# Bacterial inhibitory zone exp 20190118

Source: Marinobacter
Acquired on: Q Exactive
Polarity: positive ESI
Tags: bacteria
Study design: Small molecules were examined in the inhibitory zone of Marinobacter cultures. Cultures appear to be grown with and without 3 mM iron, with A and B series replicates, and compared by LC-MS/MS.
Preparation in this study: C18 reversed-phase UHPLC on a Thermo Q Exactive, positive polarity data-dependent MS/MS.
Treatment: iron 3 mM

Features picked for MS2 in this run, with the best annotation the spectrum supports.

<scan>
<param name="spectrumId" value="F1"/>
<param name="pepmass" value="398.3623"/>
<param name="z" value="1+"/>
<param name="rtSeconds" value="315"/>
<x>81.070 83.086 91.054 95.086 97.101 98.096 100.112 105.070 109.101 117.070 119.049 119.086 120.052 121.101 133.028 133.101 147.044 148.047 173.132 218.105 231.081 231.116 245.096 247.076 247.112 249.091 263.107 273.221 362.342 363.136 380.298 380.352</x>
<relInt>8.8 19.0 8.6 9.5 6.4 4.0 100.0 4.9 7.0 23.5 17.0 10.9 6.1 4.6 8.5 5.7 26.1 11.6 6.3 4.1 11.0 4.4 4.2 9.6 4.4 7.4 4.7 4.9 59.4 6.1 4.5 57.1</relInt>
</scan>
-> Best ion formula, uncertain: C24H48NO3+.
Assigned peaks: 380.352 C24H46NO2+; 362.342 C24H44NO+; 173.132 C13H17+; 133.101 C10H13+; 121.101 C9H13+; 119.086 C9H11+; 119.049 C8H7O+; 117.070 C9H9+; 109.101 C8H13+; 105.070 C8H9+; 100.112 C6H14N+; 98.096 C6H12N+; 97.101 C7H13+; 95.086 C7H11+; 91.054 C7H7+; 83.086 C6H11+; 81.070 C6H9+

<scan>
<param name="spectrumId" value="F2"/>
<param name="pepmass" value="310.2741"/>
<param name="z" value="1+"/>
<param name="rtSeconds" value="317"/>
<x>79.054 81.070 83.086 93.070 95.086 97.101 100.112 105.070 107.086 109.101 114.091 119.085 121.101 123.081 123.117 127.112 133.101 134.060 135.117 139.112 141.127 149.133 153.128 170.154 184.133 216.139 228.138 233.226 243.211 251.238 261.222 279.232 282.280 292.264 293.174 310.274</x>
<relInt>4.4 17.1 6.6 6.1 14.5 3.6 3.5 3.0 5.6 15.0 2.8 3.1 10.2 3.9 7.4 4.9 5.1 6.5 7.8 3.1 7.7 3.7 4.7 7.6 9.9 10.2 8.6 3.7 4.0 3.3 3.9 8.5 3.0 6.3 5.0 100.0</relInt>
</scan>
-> The ion is C19H36NO2+.
Assigned peaks: 310.274 precursor; 292.264 C19H34NO+; 282.280 C18H36NO+; 279.232 C18H31O2+; 261.222 C18H29O+; 251.238 C17H31O+; 243.211 C18H27+; 233.226 C17H29+; 184.133 C10H18NO2+; 170.154 C10H20NO+; 153.128 C10H17O+; 149.133 C11H17+; 141.127 C9H17O+; 139.112 C9H15O+; 135.117 C10H15+; 133.101 C10H13+; 127.112 C8H15O+; 123.117 C9H15+; 121.101 C9H13+; 119.085 C9H11+; 114.091 C6H12NO+; 109.101 C8H13+; 107.086 C8H11+; 105.070 C8H9+; 100.112 C6H14N+; 97.101 C7H13+; 95.086 C7H11+; 93.070 C7H9+; 83.086 C6H11+; 81.070 C6H9+; 79.054 C6H7+

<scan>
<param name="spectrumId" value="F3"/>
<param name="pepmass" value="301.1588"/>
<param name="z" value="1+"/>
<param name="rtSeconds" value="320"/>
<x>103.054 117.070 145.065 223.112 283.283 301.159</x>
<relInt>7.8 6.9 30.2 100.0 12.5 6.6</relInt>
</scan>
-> Best ion formula, uncertain: C22H21O+.
Assigned peaks: 301.159 precursor; 223.112 C16H15O+; 145.065 C10H9O+; 117.070 C9H9+; 103.054 C8H7+

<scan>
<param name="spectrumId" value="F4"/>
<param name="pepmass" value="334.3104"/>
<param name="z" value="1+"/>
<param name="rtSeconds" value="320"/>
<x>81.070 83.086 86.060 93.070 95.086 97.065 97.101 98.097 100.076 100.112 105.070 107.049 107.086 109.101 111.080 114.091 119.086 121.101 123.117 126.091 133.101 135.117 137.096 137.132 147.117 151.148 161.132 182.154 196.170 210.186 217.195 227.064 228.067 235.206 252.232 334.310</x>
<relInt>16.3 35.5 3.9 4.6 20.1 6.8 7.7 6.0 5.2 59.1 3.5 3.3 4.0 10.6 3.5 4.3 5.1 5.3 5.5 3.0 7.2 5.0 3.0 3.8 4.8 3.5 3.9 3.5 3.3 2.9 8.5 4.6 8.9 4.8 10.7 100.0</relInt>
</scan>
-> The ion is C22H40NO+.
Assigned peaks: 334.310 precursor; 252.232 C16H30NO+; 235.206 C16H27O+; 217.195 C16H25+; 210.186 C13H24NO+; 196.170 C12H22NO+; 182.154 C11H20NO+; 161.132 C12H17+; 151.148 C11H19+; 147.117 C11H15+; 137.132 C10H17+; 137.096 C9H13O+; 135.117 C10H15+; 133.101 C10H13+; 126.091 C7H12NO+; 123.117 C9H15+; 121.101 C9H13+; 119.086 C9H11+; 114.091 C6H12NO+; 111.080 C7H11O+; 109.101 C8H13+; 107.086 C8H11+; 107.049 C7H7O+; 105.070 C8H9+; 100.112 C6H14N+; 100.076 C5H10NO+; 98.097 C6H12N+; 97.101 C7H13+; 97.065 C6H9O+; 95.086 C7H11+; 93.070 C7H9+; 86.060 C4H8NO+; 83.086 C6H11+; 81.070 C6H9+

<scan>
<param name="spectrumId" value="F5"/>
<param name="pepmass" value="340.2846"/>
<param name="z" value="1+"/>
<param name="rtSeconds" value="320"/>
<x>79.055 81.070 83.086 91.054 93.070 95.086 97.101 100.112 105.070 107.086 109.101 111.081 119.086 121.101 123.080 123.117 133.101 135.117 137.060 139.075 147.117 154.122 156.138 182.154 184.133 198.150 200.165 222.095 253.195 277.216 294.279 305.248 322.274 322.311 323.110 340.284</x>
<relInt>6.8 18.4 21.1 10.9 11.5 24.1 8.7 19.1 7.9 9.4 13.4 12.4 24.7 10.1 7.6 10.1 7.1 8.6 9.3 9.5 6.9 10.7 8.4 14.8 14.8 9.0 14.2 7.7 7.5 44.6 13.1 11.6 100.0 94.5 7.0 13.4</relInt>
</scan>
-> The ion is C20H38NO3+.
Assigned peaks: 340.284 precursor; 322.274 C20H36NO2+; 305.248 C20H33O2+; 294.279 C19H36NO+; 277.216 C18H29O2+; 200.165 C11H22NO2+; 198.150 C11H20NO2+; 184.133 C10H18NO2+; 182.154 C11H20NO+; 156.138 C9H18NO+; 154.122 C9H16NO+; 147.117 C11H15+; 139.075 C8H11O2+; 137.060 C8H9O2+; 135.117 C10H15+; 133.101 C10H13+; 123.117 C9H15+; 121.101 C9H13+; 119.086 C9H11+; 111.081 C7H11O+; 109.101 C8H13+; 107.086 C8H11+; 105.070 C8H9+; 100.112 C6H14N+; 97.101 C7H13+; 95.086 C7H11+; 93.070 C7H9+; 91.054 C7H7+; 83.086 C6H11+; 81.070 C6H9+; 79.055 C6H7+

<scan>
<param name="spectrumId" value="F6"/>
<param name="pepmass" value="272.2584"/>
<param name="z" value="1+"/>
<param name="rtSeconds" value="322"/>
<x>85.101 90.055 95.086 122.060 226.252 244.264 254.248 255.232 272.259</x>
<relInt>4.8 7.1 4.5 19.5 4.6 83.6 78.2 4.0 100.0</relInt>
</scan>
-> C16H34NO2+; most likely C16H33NO2 as [M+H]+. No structure assigned.
Assigned peaks: 272.259 precursor; 255.232 C16H31O2+; 254.248 C16H32NO+; 244.264 C15H34NO+; 226.252 C15H32N+; 95.086 C7H11+; 90.055 C3H8NO2+; 85.101 C6H13+

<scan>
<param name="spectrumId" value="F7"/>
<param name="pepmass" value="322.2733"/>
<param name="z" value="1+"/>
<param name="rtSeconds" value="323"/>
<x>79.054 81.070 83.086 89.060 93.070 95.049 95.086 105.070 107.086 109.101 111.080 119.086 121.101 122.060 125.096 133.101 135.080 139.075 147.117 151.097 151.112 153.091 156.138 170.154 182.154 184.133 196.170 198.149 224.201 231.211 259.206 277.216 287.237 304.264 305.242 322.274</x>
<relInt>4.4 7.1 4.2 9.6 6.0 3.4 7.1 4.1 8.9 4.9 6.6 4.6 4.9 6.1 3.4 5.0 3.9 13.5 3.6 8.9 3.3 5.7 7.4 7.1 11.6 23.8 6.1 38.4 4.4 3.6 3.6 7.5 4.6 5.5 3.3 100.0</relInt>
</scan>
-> The ion is C20H36NO2+.
Assigned peaks: 322.274 precursor; 304.264 C20H34NO+; 287.237 C20H31O+; 277.216 C18H29O2+; 259.206 C18H27O+; 231.211 C17H27+; 224.201 C14H26NO+; 198.149 C11H20NO2+; 196.170 C12H22NO+; 184.133 C10H18NO2+; 182.154 C11H20NO+; 170.154 C10H20NO+; 156.138 C9H18NO+; 153.091 C9H13O2+; 151.112 C10H15O+; 147.117 C11H15+; 139.075 C8H11O2+; 135.080 C9H11O+; 133.101 C10H13+; 125.096 C8H13O+; 121.101 C9H13+; 119.086 C9H11+; 111.080 C7H11O+; 109.101 C8H13+; 107.086 C8H11+; 105.070 C8H9+; 95.086 C7H11+; 95.049 C6H7O+; 93.070 C7H9+; 83.086 C6H11+; 81.070 C6H9+; 79.054 C6H7+

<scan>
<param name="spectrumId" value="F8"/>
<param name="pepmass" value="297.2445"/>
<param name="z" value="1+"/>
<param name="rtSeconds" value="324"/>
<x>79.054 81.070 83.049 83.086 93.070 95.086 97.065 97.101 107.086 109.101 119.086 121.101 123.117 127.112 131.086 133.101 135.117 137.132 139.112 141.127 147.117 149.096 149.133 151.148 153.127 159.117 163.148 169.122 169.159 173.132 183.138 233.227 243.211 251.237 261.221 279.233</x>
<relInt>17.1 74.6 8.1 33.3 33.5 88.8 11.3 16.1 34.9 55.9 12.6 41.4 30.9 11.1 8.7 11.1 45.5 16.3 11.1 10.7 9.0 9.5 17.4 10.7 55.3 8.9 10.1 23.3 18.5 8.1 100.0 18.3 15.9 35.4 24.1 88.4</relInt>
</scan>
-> The ion is C18H33O3+.
Assigned peaks: 279.233 C18H31O2+; 261.221 C18H29O+; 251.237 C17H31O+; 243.211 C18H27+; 233.227 C17H29+; 183.138 C11H19O2+; 169.159 C11H21O+; 169.122 C10H17O2+; 163.148 C12H19+; 159.117 C12H15+; 153.127 C10H17O+; 151.148 C11H19+; 149.133 C11H17+; 149.096 C10H13O+; 147.117 C11H15+; 141.127 C9H17O+; 139.112 C9H15O+; 137.132 C10H17+; 135.117 C10H15+; 133.101 C10H13+; 131.086 C10H11+; 127.112 C8H15O+; 123.117 C9H15+; 121.101 C9H13+; 119.086 C9H11+; 109.101 C8H13+; 107.086 C8H11+; 97.101 C7H13+; 97.065 C6H9O+; 95.086 C7H11+; 93.070 C7H9+; 83.086 C6H11+; 83.049 C5H7O+; 81.070 C6H9+; 79.054 C6H7+

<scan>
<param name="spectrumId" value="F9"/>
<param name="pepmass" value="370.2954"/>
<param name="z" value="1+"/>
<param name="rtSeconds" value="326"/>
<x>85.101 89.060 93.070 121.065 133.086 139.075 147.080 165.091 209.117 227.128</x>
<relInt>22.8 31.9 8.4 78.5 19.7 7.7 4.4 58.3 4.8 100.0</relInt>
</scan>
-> C21H40NO4+; most likely C21H36O4 as [M+NH4]+. No structure assigned. Class: Phenol ethers.
Structure candidates for C21H36O4 [M+NH4]+, most likely first: CCCCCCC(C)(C)c1ccc(OCCOCCOCCO)cc1: 0.29; something else: 0.71
Assigned peaks: 227.128 C12H19O4+; 165.091 C10H13O2+; 147.080 C10H11O+; 139.075 C8H11O2+; 121.065 C8H9O+; 93.070 C7H9+; 85.101 C6H13+

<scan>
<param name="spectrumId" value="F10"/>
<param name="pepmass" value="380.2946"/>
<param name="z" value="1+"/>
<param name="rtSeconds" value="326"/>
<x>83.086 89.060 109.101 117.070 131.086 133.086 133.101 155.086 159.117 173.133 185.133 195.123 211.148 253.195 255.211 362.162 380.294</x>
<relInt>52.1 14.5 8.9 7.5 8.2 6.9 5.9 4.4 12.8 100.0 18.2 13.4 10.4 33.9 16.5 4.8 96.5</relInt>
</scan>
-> The ion is C26H38NO+.
Assigned peaks: 380.294 precursor; 255.211 C19H27+; 253.195 C19H25+; 211.148 C16H19+; 185.133 C14H17+; 173.133 C13H17+; 159.117 C12H15+; 155.086 C12H11+; 133.101 C10H13+; 131.086 C10H11+; 117.070 C9H9+; 109.101 C8H13+; 83.086 C6H11+

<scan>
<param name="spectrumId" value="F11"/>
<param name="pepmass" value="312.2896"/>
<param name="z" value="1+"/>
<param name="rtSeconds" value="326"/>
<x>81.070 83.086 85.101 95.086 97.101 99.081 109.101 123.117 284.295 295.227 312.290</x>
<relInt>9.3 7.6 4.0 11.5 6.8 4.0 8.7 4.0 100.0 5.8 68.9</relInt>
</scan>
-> The ion is C19H38NO2+.
Assigned peaks: 312.290 precursor; 284.295 C18H38NO+; 123.117 C9H15+; 109.101 C8H13+; 99.081 C6H11O+; 97.101 C7H13+; 95.086 C7H11+; 85.101 C6H13+; 83.086 C6H11+; 81.070 C6H9+

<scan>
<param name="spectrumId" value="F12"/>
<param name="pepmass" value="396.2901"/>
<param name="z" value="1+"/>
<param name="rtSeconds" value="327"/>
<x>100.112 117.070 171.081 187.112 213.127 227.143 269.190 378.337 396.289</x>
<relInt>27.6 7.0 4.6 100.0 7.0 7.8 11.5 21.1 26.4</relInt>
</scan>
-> C26H38NO2+; most likely C26H37NO2 as [M+H]+. No structure assigned. Class: Prenol lipids.
Structure candidates for C26H37NO2 [M+H]+, most likely first: CC(C)c1ccc2c(c1)C(=O)CC1C(C)(C(=O)NC3CCCCC3)CCCC21C (in silico): 0.09; CC(C)c1ccc2c(c1)C(=O)CC1C(C)(C(=O)N3CCCCCC3)CCCC21C (in silico): 0.03; something else: 0.88
Assigned peaks: 396.289 precursor; 269.190 C19H25O+; 227.143 C16H19O+; 213.127 C15H17O+; 187.112 C13H15O+; 171.081 C12H11O+; 117.070 C9H9+; 100.112 C6H14N+

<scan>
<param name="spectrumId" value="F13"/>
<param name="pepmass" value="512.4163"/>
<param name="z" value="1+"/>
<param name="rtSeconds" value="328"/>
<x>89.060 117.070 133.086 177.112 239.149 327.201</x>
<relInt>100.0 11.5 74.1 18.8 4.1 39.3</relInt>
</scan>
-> C26H58NO8+; most likely C26H54O8 as [M+NH4]+. No structure assigned.
Structure candidates for C26H54O8 [M+NH4]+, most likely first: Dodecylheptaglycol, CCCCCCCCCCCCOCCOCCOCCOCCOCCOCCOCCO: 0.30; CCCCCCCCCCC(C)OCCOCCOCCOCCOCCOCCOCCO (in silico): 0.05; something else: 0.65
Assigned peaks: 327.201 C14H31O8+; 239.149 C10H23O6+; 177.112 C8H17O4+; 133.086 C6H13O3+; 117.070 C9H9+; 89.060 C4H9O2+

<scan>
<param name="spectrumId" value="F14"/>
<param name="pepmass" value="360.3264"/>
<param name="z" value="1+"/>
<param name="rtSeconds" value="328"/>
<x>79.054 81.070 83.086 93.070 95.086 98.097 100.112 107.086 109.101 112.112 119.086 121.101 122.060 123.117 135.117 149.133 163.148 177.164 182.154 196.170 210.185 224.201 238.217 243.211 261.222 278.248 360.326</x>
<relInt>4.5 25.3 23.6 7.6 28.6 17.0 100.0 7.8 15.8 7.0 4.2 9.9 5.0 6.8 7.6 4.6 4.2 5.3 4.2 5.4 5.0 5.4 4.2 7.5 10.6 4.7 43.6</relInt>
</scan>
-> C24H42NO+; most likely C24H41NO as [M+H]+. No structure assigned.
Assigned peaks: 360.326 precursor; 278.248 C18H32NO+; 261.222 C18H29O+; 243.211 C18H27+; 238.217 C15H28NO+; 224.201 C14H26NO+; 210.185 C13H24NO+; 196.170 C12H22NO+; 182.154 C11H20NO+; 177.164 C13H21+; 163.148 C12H19+; 149.133 C11H17+; 135.117 C10H15+; 123.117 C9H15+; 122.060 C7H8NO+; 121.101 C9H13+; 119.086 C9H11+; 112.112 C7H14N+; 109.101 C8H13+; 107.086 C8H11+; 100.112 C6H14N+; 98.097 C6H12N+; 95.086 C7H11+; 93.070 C7H9+; 83.086 C6H11+; 81.070 C6H9+; 79.054 C6H7+

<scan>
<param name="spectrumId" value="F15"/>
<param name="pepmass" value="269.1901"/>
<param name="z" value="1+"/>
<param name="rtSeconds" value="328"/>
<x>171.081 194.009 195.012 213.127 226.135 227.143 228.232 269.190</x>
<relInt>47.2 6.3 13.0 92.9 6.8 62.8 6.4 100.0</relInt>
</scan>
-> The ion is C19H25O+. Possibly formed in the source.
Assigned peaks: 269.190 precursor; 227.143 C16H19O+; 213.127 C15H17O+; 171.081 C12H11O+

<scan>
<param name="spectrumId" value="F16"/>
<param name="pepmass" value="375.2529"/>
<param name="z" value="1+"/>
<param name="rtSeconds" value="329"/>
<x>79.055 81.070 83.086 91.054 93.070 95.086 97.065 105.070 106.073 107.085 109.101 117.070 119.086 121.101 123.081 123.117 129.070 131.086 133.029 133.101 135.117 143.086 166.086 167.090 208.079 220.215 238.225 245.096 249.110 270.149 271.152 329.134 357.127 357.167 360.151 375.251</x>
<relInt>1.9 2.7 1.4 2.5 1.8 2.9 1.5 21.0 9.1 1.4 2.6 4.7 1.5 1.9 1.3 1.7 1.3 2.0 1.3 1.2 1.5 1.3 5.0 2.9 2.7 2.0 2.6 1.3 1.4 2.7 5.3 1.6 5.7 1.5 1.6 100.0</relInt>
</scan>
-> The ion is C23H35O4+.
Assigned peaks: 375.251 precursor; 143.086 C11H11+; 135.117 C10H15+; 133.101 C10H13+; 133.029 C8H5O2+; 131.086 C10H11+; 129.070 C10H9+; 123.117 C9H15+; 121.101 C9H13+; 119.086 C9H11+; 117.070 C9H9+; 109.101 C8H13+; 107.085 C8H11+; 105.070 C8H9+; 97.065 C6H9O+; 95.086 C7H11+; 93.070 C7H9+; 91.054 C7H7+; 83.086 C6H11+; 81.070 C6H9+; 79.055 C6H7+

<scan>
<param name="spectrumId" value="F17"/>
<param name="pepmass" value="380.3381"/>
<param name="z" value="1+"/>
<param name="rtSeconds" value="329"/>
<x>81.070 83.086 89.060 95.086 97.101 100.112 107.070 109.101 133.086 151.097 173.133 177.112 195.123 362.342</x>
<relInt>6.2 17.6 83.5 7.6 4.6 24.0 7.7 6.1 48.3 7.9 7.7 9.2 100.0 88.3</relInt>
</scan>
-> The ion is C20H46NO5+.
Assigned peaks: 195.123 C8H19O5+; 173.133 C13H17+; 151.097 C6H15O4+; 109.101 C8H13+; 107.070 C4H11O3+; 97.101 C7H13+; 95.086 C7H11+; 83.086 C6H11+; 81.070 C6H9+

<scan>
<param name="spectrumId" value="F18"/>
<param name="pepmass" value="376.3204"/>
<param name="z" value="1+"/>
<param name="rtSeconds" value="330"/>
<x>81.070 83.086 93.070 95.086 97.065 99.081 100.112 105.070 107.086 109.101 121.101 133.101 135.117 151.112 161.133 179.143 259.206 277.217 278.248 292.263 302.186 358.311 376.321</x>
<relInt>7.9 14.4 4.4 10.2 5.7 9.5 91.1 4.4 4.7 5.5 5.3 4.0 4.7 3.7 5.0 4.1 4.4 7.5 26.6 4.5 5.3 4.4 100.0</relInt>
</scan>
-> Best ion formula, uncertain: C24H42NO2+.
Assigned peaks: 376.321 precursor; 358.311 C24H40NO+; 292.263 C19H34NO+; 278.248 C18H32NO+; 277.217 C18H29O2+; 259.206 C18H27O+; 179.143 C12H19O+; 161.133 C12H17+; 151.112 C10H15O+; 135.117 C10H15+; 133.101 C10H13+; 121.101 C9H13+; 109.101 C8H13+; 107.086 C8H11+; 105.070 C8H9+; 100.112 C6H14N+; 99.081 C6H11O+; 97.065 C6H9O+; 95.086 C7H11+; 93.070 C7H9+; 83.086 C6H11+; 81.070 C6H9+
